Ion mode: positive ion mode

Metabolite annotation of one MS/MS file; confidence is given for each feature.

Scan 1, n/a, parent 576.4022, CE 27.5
(60.0817,68) C3H10N+|(69.0707,53) C5H9+|(71.0737,40)|(83.0862,41) C6H11+|(86.0971,314) C5H12N+|(94.0657,41) C6H8N+|(97.1018,53) C7H13+|(125.0001,220) C2H6O4P+|(184.0735,999) C5H15NO4P+|(262.2531,177) C18H32N+
Call: Lipid: LPC 22:2 (C30H58NO7P, [M+H]+).

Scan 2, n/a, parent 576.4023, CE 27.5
(55.0551,44) C4H7+|(60.0816,164) C3H10N+|(67.0551,43) C5H7+|(69.0706,61) C5H9+|(71.0738,69)|(83.0862,52) C6H11+|(86.0971,487) C5H12N+|(97.1017,62) C7H13+|(104.1074,947) C5H14NO+|(125.0000,281) C2H6O4P+|(184.0734,999) C5H15NO4P+|(262.2530,204) C18H32N+|(558.3909,71)|(576.4030,191) C30H59NO7P+ precursor
Call: lysophosphatidylcholine; LPC 22:2; C30H58NO7P; [M+H]+.

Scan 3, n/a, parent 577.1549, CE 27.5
(153.0182,49) C7H5O4+|(271.0598,999) C15H11O5+|(272.0633,53)
Call: Ion formula C27H29O14+; adduct and structure open. Class: Flavonoids.

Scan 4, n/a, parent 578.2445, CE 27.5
(70.0659,416)|(72.0816,221)|(84.0814,176)|(85.0291,599) C4H5O2+|(86.0971,457)|(97.0290,297) C5H5O2+|(99.0446,372) C5H7O2+|(103.0395,765) C4H7O3+|(109.0289,189) C6H5O2+|(120.0811,192)|(127.0392,999) C6H7O3+|(129.1024,155)|(145.0496,573) C6H9O4+|(163.0602,492) C6H11O5+
Call: Ion formula C25H40NO14+; adduct and structure open.

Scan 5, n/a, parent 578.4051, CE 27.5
(67.0550,434) C5H7+|(79.0549,407) C6H7+|(81.0705,404) C6H9+|(93.0705,590) C7H9+|(95.0861,592) C7H11+|(107.0859,369) C8H11+|(121.1016,194) C9H13+|(135.1170,500) C10H15+|(145.1014,320) C11H13+|(163.1119,580) C11H15O+|(227.1279,999) C12H19O4+|(283.1541,699) C15H23O5+|(335.2578,918) C21H35O3+|(543.3682,459) C33H51O6+ loss of H2O + NH3
Call: Likely formula C33H52O7 ([M+NH4]+, ion C33H56NO7+).

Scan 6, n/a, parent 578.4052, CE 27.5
(67.0551,380) C5H7+|(69.0993,195)|(79.0549,284) C6H7+|(81.0706,355) C6H9+|(93.0706,341) C7H9+|(95.0861,507) C7H11+|(107.0858,262) C8H11+|(121.1012,216) C9H13+|(135.1171,306) C10H15+|(163.1120,338) C11H15O+|(227.1279,590) C12H19O4+|(283.1536,342)|(335.2583,999) C21H35O3+|(543.3682,482) C33H51O6+ loss of H2O + NH3
Call: Likely formula C33H52O7 ([M+NH4]+, ion C33H56NO7+).

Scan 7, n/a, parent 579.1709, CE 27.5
(67.0187,70) C4H3O+|(85.0291,141) C4H5O2+|(86.0971,79)|(97.0289,82) C5H5O2+|(99.0446,96) C5H7O2+|(103.0393,116) C4H7O3+|(109.0288,65) C6H5O2+|(127.0392,199) C6H7O3+|(145.0496,99) C6H9O4+|(147.0441,193) C9H7O2+|(153.0182,999) C7H5O4+|(171.0289,403) C7H7O5+|(195.0288,211) C9H7O5+|(273.0757,920) C15H13O5+
Call: Likely formula C27H30O14 ([M+H]+, ion C27H31O14+). Class: Flavonoids.
Structure candidates for C27H30O14 [M+H]+, most likely first: CC(O)(CC(=O)O)CC(=O)OCC1OC(Oc2cc(O)c3c(c2)OC(c2ccc(O)cc2)CC3=O)C(O)C(O)C1O (in silico) 19%; something else 81%

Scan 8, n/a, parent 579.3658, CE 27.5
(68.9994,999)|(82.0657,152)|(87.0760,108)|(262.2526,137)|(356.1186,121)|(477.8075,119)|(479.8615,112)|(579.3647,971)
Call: No confident match or formula.
